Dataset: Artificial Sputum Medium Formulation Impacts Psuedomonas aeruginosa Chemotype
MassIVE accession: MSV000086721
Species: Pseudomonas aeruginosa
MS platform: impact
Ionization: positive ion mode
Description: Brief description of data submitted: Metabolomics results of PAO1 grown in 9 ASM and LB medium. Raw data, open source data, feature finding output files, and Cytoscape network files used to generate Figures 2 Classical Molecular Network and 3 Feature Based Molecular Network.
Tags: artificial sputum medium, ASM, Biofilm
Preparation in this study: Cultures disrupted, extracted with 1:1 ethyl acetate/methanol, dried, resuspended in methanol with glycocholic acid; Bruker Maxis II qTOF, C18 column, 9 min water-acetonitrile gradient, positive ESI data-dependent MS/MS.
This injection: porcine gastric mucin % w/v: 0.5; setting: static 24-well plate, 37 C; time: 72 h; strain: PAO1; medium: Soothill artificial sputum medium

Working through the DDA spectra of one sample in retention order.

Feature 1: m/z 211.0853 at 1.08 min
79.054	0.02
85.949	0.03
91.054	0.02
98.062	0.05
112.952	0.03
113.938	0.02
132.078	0.02
135.045	0.02
140.958	0.02
152.042	0.02
155.156	0.02
166.064	0.02
168.067	0.56
169.069	0.06
182.085	0.02
183.090	0.40 C12H11N2+ (loss of CO)
183.150	0.02
184.095	0.06
193.076	0.07 C13H9N2+ (loss of H2O)
196.063	0.26 C12H8N2O+•
197.064	0.10
211.086	1.00 precursor
Result: Neutral formula C13H10N2O ([M+H]+); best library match Pyocyanin, SMILES Cn1c2cccc(=O)c-2nc2ccccc21.

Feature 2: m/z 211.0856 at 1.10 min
86.061	0.02
86.097	0.02
93.043	0.02
110.032	0.02
140.051	0.03
140.959	0.02
152.057	0.02
156.080	0.02
157.073	0.02
166.159	0.02
168.067	0.64 C11H8N2+•
168.959	0.02
169.071	0.05
169.089	0.02
181.074	0.03
182.080	0.03
183.092	0.34 C12H11N2+ (loss of CO)
184.094	0.06
193.077	0.05
196.063	0.50 C12H8N2O+•
197.066	0.04
211.086	1.00 precursor
Result: Pyocyanin, C13H10N2O, [M+H]+, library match (level 2). SMILES Cn1c2cccc(=O)c-2nc2ccccc21. Class: Diazanaphthalenes.

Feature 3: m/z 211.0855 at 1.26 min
77.039	0.01
92.049	0.01
110.098	0.01
112.951	0.01
118.053	0.01
129.043	0.01
140.051	0.02
144.071	0.01
167.058	0.01
167.163	0.01
168.067	0.64 C11H8N2+•
169.070	0.08
181.071	0.02
182.084	0.05
183.091	0.34 C12H11N2+ (loss of CO)
184.094	0.05
192.068	0.02
193.074	0.01
195.054	0.01
196.062	0.43 C12H8N2O+•
197.067	0.05
211.086	1.00 precursor
Result: Level 2: Pyocyanin | C13H10N2O | [M+H]+ | Cn1c2cccc(=O)c-2nc2ccccc21

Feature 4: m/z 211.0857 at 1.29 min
70.947	0.01
87.099	0.01
92.051	0.01
95.052	0.01
103.041	0.01
110.098	0.01
118.053	0.01
123.012	0.01
130.968	0.01
138.135	0.01
141.058	0.01
168.068	0.69 C11H8N2+•
169.072	0.09
181.076	0.02 C12H9N2+ (loss of CH2O)
182.082	0.08
183.091	0.41 C12H11N2+ (loss of CO)
184.095	0.03
193.075	0.02 C13H9N2+ (loss of H2O)
196.062	0.45 C12H8N2O+•
197.067	0.09
198.067	0.01
211.086	1.00 precursor
Result: C13H10N2O, seen as [M+H]+. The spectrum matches Pyocyanin, Cn1c2cccc(=O)c-2nc2ccccc21 (MSI level 2). A positional isomer or stereoisomer could give the same spectrum. Belongs to Organoheterocyclic compounds > Diazanaphthalenes.

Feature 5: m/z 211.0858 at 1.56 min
72.043	0.01
92.049	0.01
98.068	0.01
101.037	0.01
116.062	0.01
127.957	0.02
141.055	0.02
143.064	0.02
155.060	0.02
167.062	0.04
168.068	0.60 C11H8N2+•
168.801	0.02
169.070	0.08
181.076	0.03 C12H9N2+ (loss of CH2O)
182.083	0.02
183.091	0.53 C12H11N2+ (loss of CO)
184.095	0.08
185.067	0.01
193.077	0.03
196.063	0.55 C12H8N2O+•
197.064	0.04
211.085	1.00 precursor
Result: Putatively Pyocyanin (C13H10N2O, [M+H]+): Cn1c2cccc(=O)c-2nc2ccccc21

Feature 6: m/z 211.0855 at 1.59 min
86.098	0.01
110.955	0.01
111.042	0.01
127.958	0.01
143.076	0.01
144.079	0.03
151.047	0.02
166.096	0.01
167.067	0.02
168.068	0.60 C11H8N2+•
169.071	0.06
170.077	0.02
181.079	0.02
182.083	0.06 C12H10N2+•
183.037	0.01
183.091	0.38 C12H11N2+ (loss of CO)
184.074	0.01
184.097	0.02
192.067	0.02
196.062	0.45 C12H8N2O+•
197.066	0.08
211.085	1.00 precursor
Result: Putatively Pyocyanin (C13H10N2O, [M+H]+): Cn1c2cccc(=O)c-2nc2ccccc21

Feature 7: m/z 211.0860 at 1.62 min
102.009	0.01
104.057	0.01
112.078	0.01
118.029	0.01
130.088	0.01
130.966	0.02
140.958	0.02
155.071	0.01
166.084	0.01
168.068	0.63 C11H8N2+•
169.069	0.10
170.078	0.01
181.081	0.01
182.084	0.04
183.091	0.37 C12H11N2+ (loss of CO)
184.095	0.07
192.070	0.02
193.075	0.05 C13H9N2+ (loss of H2O)
196.063	0.42 C12H8N2O+•
197.073	0.02
206.008	0.01
211.086	1.00 precursor
Result: [M+H]+, C13H10N2O, n1c2c(=O)cccc-2n(C)c2ccccc12, Pyocyanin [level 2]. Compound class: Diazanaphthalenes.

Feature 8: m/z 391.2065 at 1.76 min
86.097	0.09 C5H12N+
116.070	0.17 C5H10NO2+
120.081	0.05 C8H10N+
136.076	0.09 C8H10NO+
164.107	0.07 C10H14NO+
170.082	0.07
182.118	0.06
184.098	0.08
194.121	0.08
212.127	0.11 C11H18NO3+
229.154	0.07 C11H21N2O3+
230.138	1.00 C11H20NO4+
231.142	0.13
242.103	0.10 C11H16NO5+
249.160	0.05 C14H21N2O2+
307.165	0.27 C16H23N2O4+ (loss of CH8O4)
308.172	0.06
309.184	0.07
355.185	0.25 C17H27N2O6+ (loss of 2 H2O)
356.189	0.10
357.202	0.06
373.199	0.09
Result: Likely formula C17H30N2O8 ([M+H]+, ion C17H31N2O8+). Class: Carboxylic acids and derivatives.
Candidates for C17H30N2O8 [M+H]+, with the chance of each: CC(C)CC(NCC(=O)C(O)C(O)C(O)CO)C(=O)N1CCCC1C(=O)O (in silico): 17%; CCC(C)C(NCC(=O)C(O)C(O)C(O)CO)C(=O)N1CCCC1C(=O)O (in silico): 3%; other: 80%

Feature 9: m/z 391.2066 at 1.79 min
86.096	0.09 C5H12N+
97.029	0.04 C5H5O2+
116.070	0.14 C5H10NO2+
128.105	0.08
149.024	0.10 C8H5O3+
164.106	0.13 C10H14NO+
170.080	0.04 C8H12NO3+
170.116	0.05
188.071	0.05 C11H10NO2+
189.087	0.05 C7H13N2O4+
196.132	0.04 C11H18NO2+
212.129	0.08 C11H18NO3+
229.156	0.05
230.138	1.00 C11H20NO4+
231.142	0.08
242.102	0.05 C11H16NO5+
248.150	0.06
307.167	0.27
308.169	0.05
355.187	0.30 C17H27N2O6+ (loss of 2 H2O)
356.189	0.08
373.196	0.14 C17H29N2O7+ (loss of H2O)
Result: Likely formula C17H30N2O8 ([M+H]+, ion C17H31N2O8+).
Candidates for C17H30N2O8 [M+H]+, with the chance of each: CC(C)CC(NCC(=O)C(O)C(O)C(O)CO)C(=O)N1CCCC1C(=O)O (in silico): 17%; CCC(C)C(NCC(=O)C(O)C(O)C(O)CO)C(=O)N1CCCC1C(=O)O (in silico): 3%; other: 80%

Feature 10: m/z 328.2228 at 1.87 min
69.070	0.07 C5H9+
70.065	0.12 C4H8N+
72.080	0.07 C4H10N+
86.096	0.86 C5H12N+
101.074	0.10
116.070	1.00 C5H10NO2+
120.081	0.18 C8H10N+
128.024	0.08
136.075	0.07 C8H10NO+
141.100	0.07
142.120	0.12
156.079	0.08
162.091	0.07 C10H12NO+
185.165	0.88 C10H21N2O+
187.144	0.50 C9H19N2O2+
213.126	0.10 C13H15N3+•
213.161	0.07
214.125	0.12
215.137	0.07
229.155	0.15 C11H21N2O3+ (loss of C5H9NO)
284.117	0.07
296.090	0.11
Result: Likely formula C16H29N3O4 ([M+H]+, ion C16H30N3O4+). Class: Carboxylic acids and derivatives.
Candidates for C16H29N3O4 [M+H]+, with the chance of each: Ile-Val-Pro, CCC(C)C(N)C(=O)NC(C(=O)N1CCCC1C(=O)O)C(C)C: 6%; Val-Leu-Pro, CC(C)CC(NC(=O)C(N)C(C)C)C(=O)N1CCCC1C(=O)O: 6%; Leu-Val-Pro, CC(C)CC(N)C(=O)NC(C(=O)N1CCCC1C(=O)O)C(C)C: 5%; Val-Ile-Pro, CCC(C)C(NC(=O)C(N)C(C)C)C(=O)N1CCCC1C(=O)O: 4%; other: 79%

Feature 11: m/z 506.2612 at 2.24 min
72.081	0.16 C4H10N+
86.097	0.18 C5H12N+
116.071	0.61 C5H10NO2+
117.103	0.30 C5H13N2O+
120.082	0.12
136.076	0.66 C8H10NO+
194.082	0.21
200.138	0.24 C9H18N3O2+
211.107	0.24 C10H15N2O3+
212.128	0.14 C11H18NO3+
213.127	0.14 C15H17O+
228.134	1.00 C10H18N3O3+
229.137	0.15
230.139	0.31
231.138	0.10 C15H19O2+
242.148	0.12 C11H20N3O3+
248.147	0.14
264.136	0.10
279.134	0.85 C14H19N2O4+
280.136	0.14
292.130	0.12 C16H20O5+•
391.198	0.11
Result: Likely formula C24H35N5O7 ([M+H]+, ion C24H36N5O7+).
Candidates for C24H35N5O7 [M+H]+, with the chance of each: CC(C)C(N)C(=O)NC(CCC(N)=O)C(=O)NC(Cc1ccc(O)cc1)C(=O)N1CCCC1C(=O)O (in silico): 22%; other: 78%

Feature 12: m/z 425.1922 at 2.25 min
86.097	0.21 C5H12N+
102.055	0.13 C4H8NO2+
116.071	0.32 C5H10NO2+
117.073	0.08
120.080	0.24 C8H10N+
136.074	0.20 C8H10NO+
156.080	0.13 C11H10N+
162.091	0.14 C10H12NO+
186.033	0.20
197.132	0.10 C15H17+
213.123	0.15 C10H17N2O3+
246.112	0.25 C14H16NO3+
247.108	0.09 C13H15N2O3+
263.139	0.35 C14H19N2O3+
264.123	1.00 C14H18NO4+
265.127	0.09
341.150	0.77 C19H21N2O4+ (loss of CH8O4)
342.155	0.12
371.164	0.15
389.170	0.96 C20H25N2O6+ (loss of 2 H2O)
390.174	0.11
407.182	0.17 C20H27N2O7+ (loss of H2O)
Result: Likely formula C20H28N2O8 ([M+H]+, ion C20H29N2O8+).
Candidates for C20H28N2O8 [M+H]+, with the chance of each: O=C(CNC(Cc1ccccc1)C(=O)N1CCCC1C(=O)O)C(O)C(O)C(O)CO (in silico): 19%; O=C(O)C1CCCN1C(=O)C(Cc1ccccc1)NCC1(O)OC(CO)C(O)C1O (in silico): 4%; other: 77%

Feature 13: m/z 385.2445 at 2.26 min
70.065	0.16 C4H8N+
86.097	0.13 C5H12N+
110.072	0.12
116.070	0.20 C5H10NO2+
120.081	0.15 C8H10N+
127.086	0.84 C6H11N2O+
136.077	0.42
144.101	0.09 C7H14NO2+
155.081	1.00 C7H11N2O2+
156.074	0.09
171.111	0.09
173.091	0.16 C7H13N2O3+
175.120	0.10
182.085	0.13
210.077	0.30 C13H10N2O+•
211.085	0.40 C13H11N2O+
212.090	0.11
215.140	0.49
240.168	0.12
266.123	0.13
272.160	0.09 C12H22N3O4+
354.120	0.12
Result: Likely formula C18H32N4O5 ([M+H]+, ion C18H33N4O5+). Class: Polypeptides.

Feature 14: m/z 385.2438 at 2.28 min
70.066	0.17
86.096	0.18 C5H12N+
110.071	0.16 C5H8N3+
116.070	0.13 C5H10NO2+
120.080	0.17 C8H10N+
127.087	0.70 C6H11N2O+
128.091	0.12
136.074	0.23 C6H8N4+•
140.071	0.07 C7H10NO2+
155.081	1.00 C7H11N2O2+
156.083	0.14
171.111	0.08
173.090	0.07
183.148	0.10 C10H19N2O+
210.078	0.12 C13H10N2O+•
211.087	0.39 C13H11N2O+
215.137	0.47 C10H19N2O3+
240.171	0.16 C12H22N3O2+
268.163	0.07 C13H22N3O3+
272.163	0.12 C17H22NO2+
283.145	0.08
354.122	0.13
Result: Likely formula C18H32N4O5 ([M+H]+, ion C18H33N4O5+). Class: Polypeptides.

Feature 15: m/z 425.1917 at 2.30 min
86.097	0.12 C5H12N+
116.070	0.38 C5H10NO2+
120.081	0.26 C8H10N+
132.080	0.11 C9H10N+
136.076	0.27 C8H10NO+
144.080	0.09 C10H10N+
162.092	0.10 C10H12NO+
171.079	0.11
186.034	0.11
198.090	0.16 C13H12NO+
213.122	0.10 C10H17N2O3+
215.137	0.10 C10H19N2O3+
228.102	0.11 C14H14NO2+
246.113	0.16 C14H16NO3+
247.115	0.10
263.137	0.14 C14H19N2O3+
264.122	1.00 C14H18NO4+
265.126	0.15
341.150	0.74 C19H21N2O4+ (loss of CH8O4)
389.171	0.74 C20H25N2O6+ (loss of 2 H2O)
390.172	0.16
407.181	0.13 C20H27N2O7+ (loss of H2O)
Result: Likely formula C20H28N2O8 ([M+H]+, ion C20H29N2O8+). Class: Carboxylic acids and derivatives.
Candidates for C20H28N2O8 [M+H]+, with the chance of each: O=C(CNC(Cc1ccccc1)C(=O)N1CCCC1C(=O)O)C(O)C(O)C(O)CO (in silico): 19%; O=C(O)C1CCCN1C(=O)C(Cc1ccccc1)NCC1(O)OC(CO)C(O)C1O (in silico): 4%; other: 77%

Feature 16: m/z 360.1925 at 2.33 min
70.066	0.42
72.082	0.24
86.096	0.92 C5H12N+
102.056	0.19
116.071	0.50 C5H10NO2+
117.101	0.13 C5H13N2O+
120.080	1.00 C8H10N+
121.084	0.14
129.061	0.13
132.102	0.21 C6H14NO2+
143.117	0.52 C7H15N2O+
183.111	0.24 C9H15N2O2+
185.165	0.18 C10H21N2O+
197.128	0.25 C10H17N2O2+
201.122	0.42 C9H17N2O3+
213.122	0.86 C10H17N2O3+
217.135	0.77
229.119	0.22 C13H15N3O+•
245.129	0.27 C14H17N2O2+
246.142	0.13
247.126	0.13
296.093	0.20
Result: Likely formula C19H25N3O4 ([M+H]+, ion C19H26N3O4+). Class: Polypeptides.
Candidates for C19H25N3O4 [M+H]+, with the chance of each: Phe-Pro-Pro, NC(Cc1ccccc1)C(=O)N1CCCC1C(=O)N1CCCC1C(=O)O: 30%; Pro-Phe-Pro, O=C(NC(Cc1ccccc1)C(=O)N1CCCC1C(=O)O)C1CCCN1: 6%; other: 64%

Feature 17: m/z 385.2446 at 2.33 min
70.066	0.34 C4H8N+
86.098	0.22
110.072	0.13
116.070	0.11 C5H10NO2+
120.082	0.08
127.086	0.81 C6H11N2O+
128.070	0.08 C6H10NO2+
136.075	0.10 C8H10NO+
143.118	0.08 C7H15N2O+
155.080	1.00 C7H11N2O2+
182.082	0.08 C9H12NO3+
183.149	0.10 C10H19N2O+
193.094	0.07
199.106	0.08 C9H15N2O3+
201.121	0.07
210.079	0.14 C13H10N2O+•
211.086	0.28 C13H11N2O+
215.139	0.99 C10H19N2O3+
216.143	0.13
266.127	0.08
272.161	0.15
354.120	0.07
Result: Likely formula C18H32N4O5 ([M+H]+, ion C18H33N4O5+).

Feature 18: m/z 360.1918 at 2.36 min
70.066	0.39
72.081	0.21 C4H10N+
84.045	0.10
86.097	0.54 C5H12N+
116.070	0.62 C5H10NO2+
120.081	1.00 C8H10N+
121.084	0.13
132.103	0.11
141.102	0.11 C7H13N2O+
143.117	0.33 C7H15N2O+
171.113	0.18 C8H15N2O2+
183.113	0.13 C9H15N2O2+
185.164	0.16 C10H21N2O+
201.123	0.34 C9H17N2O3+
213.123	0.96 C10H17N2O3+
217.133	0.57 C13H17N2O+
218.136	0.20
229.121	0.12 C15H17O2+
243.134	0.13 C11H19N2O4+
245.126	0.18 C14H17N2O2+
296.089	0.33
297.095	0.10
Result: Likely formula C19H25N3O4 ([M+H]+, ion C19H26N3O4+). Class: Polypeptides.
Candidates for C19H25N3O4 [M+H]+, with the chance of each: Phe-Pro-Pro, NC(Cc1ccccc1)C(=O)N1CCCC1C(=O)N1CCCC1C(=O)O: 30%; Pro-Phe-Pro, O=C(NC(Cc1ccccc1)C(=O)N1CCCC1C(=O)O)C1CCCN1: 6%; other: 64%

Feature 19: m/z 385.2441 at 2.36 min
70.066	0.28
84.045	0.05 C4H6NO+
86.098	0.09
110.072	0.11 C5H8N3+
116.071	0.12
120.080	0.10 C8H10N+
127.086	0.75 C6H11N2O+
143.117	0.09 C7H15N2O+
155.081	1.00 C7H11N2O2+
156.079	0.09
171.114	0.09
183.149	0.08 C10H19N2O+
193.097	0.06 C10H13N2O2+
210.079	0.17 C13H10N2O+•
211.086	0.13 C13H11N2O+
215.138	0.88 C10H19N2O3+
216.141	0.06
217.117	0.08 C9H17N2O4+
266.124	0.09
268.163	0.05
272.159	0.21 C12H22N3O4+
354.117	0.05
Result: Likely formula C18H32N4O5 ([M+H]+, ion C18H33N4O5+).

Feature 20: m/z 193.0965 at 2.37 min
69.034	0.22 C4H5O+
93.046	0.05
94.066	0.05
96.043	0.08 C5H6NO+ (loss of C5H7NO)
97.039	0.22 C4H5N2O+ (loss of C6H8O)
97.078	0.10
98.056	0.06
104.052	0.04
107.048	0.20 C7H7O+ (loss of C3H6N2O)
111.956	0.05
117.058	0.08
120.082	0.05
121.085	0.04
125.071	1.00 C6H9N2O+ (loss of C4H4O)
134.059	0.05 C8H8NO+ (loss of C2H5NO)
135.045	0.56 C8H7O2+ (loss of C2H6N2)
140.954	0.05
142.955	0.05
Result: Composition C10H13N2O2+; not identified further.
Candidates for C10H12N2O2 [M+H]+, with the chance of each: Azetidomonamide B, CC=CC(=O)NC1=CC(=O)C2CCN12: 45%; other: 55%

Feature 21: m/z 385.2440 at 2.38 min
70.065	0.28 C4H8N+
84.045	0.06
86.097	0.14
87.100	0.05
110.071	0.19 C5H8N3+
120.080	0.10 C8H10N+
127.086	1.00 C6H11N2O+
128.088	0.06
136.076	0.07 C8H10NO+
143.121	0.09
155.081	0.72 C7H11N2O2+
156.082	0.09
169.133	0.07 C9H17N2O+
171.111	0.07
183.150	0.05
210.078	0.13 C13H10N2O+•
211.087	0.17 C13H11N2O+
212.094	0.06
215.138	0.64 C10H19N2O3+
216.142	0.05
266.125	0.07
272.161	0.18 C12H22N3O4+
Result: Likely formula C18H32N4O5 ([M+H]+, ion C18H33N4O5+). Class: Polypeptides.
Candidates for C18H32N4O5 [M+H]+, with the chance of each: CC(C)CC(N)C(=O)NCC(=O)N1CCCC1C(=O)NC(C(=O)O)C(C)C (in silico): 8%; CCC(C)C(N)C(=O)NCC(=O)N1CCCC1C(=O)NC(C(=O)O)C(C)C (in silico): 5%; other: 87%

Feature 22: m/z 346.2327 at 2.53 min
69.071	0.08
72.082	0.08
86.096	0.72 C5H12N+
101.073	0.08
132.101	0.23 C6H14NO2+
142.123	0.32 C8H16NO+
154.123	0.33
156.080	0.07 C11H10N+
158.086	0.08
159.075	0.08
164.057	0.17
172.135	0.19
185.166	0.17
187.143	1.00 C9H19N2O2+
188.145	0.17
215.140	0.18 C10H19N2O3+
233.149	0.27 C10H21N2O4+
234.153	0.08
238.086	0.56
239.089	0.11
270.113	0.15
296.091	0.09
Result: Composition C16H32N3O5+; not identified further.
Candidates for C16H31N3O5 [M+H]+, with the chance of each: Thr-Ile-Ile, CCC(C)C(NC(=O)C(NC(=O)C(N)C(C)O)C(C)CC)C(=O)O: 21%; Thr-Leu-Ile, CCC(C)C(NC(=O)C(CC(C)C)NC(=O)C(N)C(C)O)C(=O)O: 12%; Ile-Ile-Thr, CCC(C)C(N)C(=O)NC(C(=O)NC(C(=O)O)C(C)O)C(C)CC: 6%; Ile-Thr-Ile, CCC(C)C(N)C(=O)NC(C(=O)NC(C(=O)O)C(C)CC)C(C)O: 5%; Leu-Thr-Leu, CC(C)CC(N)C(=O)NC(C(=O)NC(CC(C)C)C(=O)O)C(C)O: 5%; other: 51%

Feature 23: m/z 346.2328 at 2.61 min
72.082	0.09
86.097	1.00 C5H12N+
101.072	0.08
120.080	0.05 C8H10N+
132.101	0.24 C6H14NO2+
136.061	0.05 C4H10NO4+
142.122	0.20 C8H16NO+
152.053	0.07
152.106	0.09 C9H14NO+
185.163	0.42 C10H21N2O+
186.166	0.05
187.143	0.84 C9H19N2O2+
188.145	0.10
199.183	0.07
215.138	0.14 C10H19N2O3+
230.068	0.06
231.171	0.06 C11H23N2O3+
233.150	0.41 C10H21N2O4+
234.151	0.05
245.185	0.06 C12H25N2O3+
252.064	0.07
330.192	0.05
Result: Likely formula C16H31N3O5 ([M+H]+, ion C16H32N3O5+).

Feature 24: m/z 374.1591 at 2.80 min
86.097	0.21 C5H12N+
120.081	0.09 C8H10N+
130.061	0.04
132.102	0.05 C6H14NO2+
136.062	0.04
210.091	0.06 C14H12NO+
215.140	0.07
228.102	0.11 C14H14NO2+
238.086	0.22 C15H12NO2+
239.089	0.05
268.060	0.06
268.096	0.05 C16H14NO3+
270.110	0.08 C16H16NO3+
282.076	0.30
283.079	0.06
296.091	1.00 C17H14NO4+ (loss of C3H10O2)
297.094	0.12
310.108	0.59 C18H16NO4+ (loss of C2H8O2)
311.110	0.13
328.116	0.06 C18H18NO5+ (loss of C2H6O)
342.134	0.14 C19H20NO5+ (loss of CH4O)
374.158	0.06 precursor
Result: Likely formula C20H23NO6 ([M+H]+, ion C20H24NO6+).

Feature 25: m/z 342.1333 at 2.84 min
86.096	0.24 C5H12N+
182.060	0.07 C12H8NO+
185.165	0.11
198.091	0.05 C13H12NO+
210.055	0.21 C13H8NO2+
210.084	0.06
211.087	0.09
213.089	0.03
215.138	0.04
236.069	0.05 C15H10NO2+
238.085	0.62 C15H12NO2+
239.091	0.09
268.060	0.10 C15H10NO4+ (loss of C4H10O)
268.095	0.04 C16H14NO3+ (loss of C3H6O2)
282.075	0.62 C16H12NO4+ (loss of C3H8O)
283.078	0.12
296.091	1.00 C17H14NO4+ (loss of C2H6O)
297.096	0.19
298.099	0.04
310.106	0.73 C18H16NO4+ (loss of CH4O)
311.110	0.16
312.117	0.05
Result: Composition C19H20NO5+; not identified further.
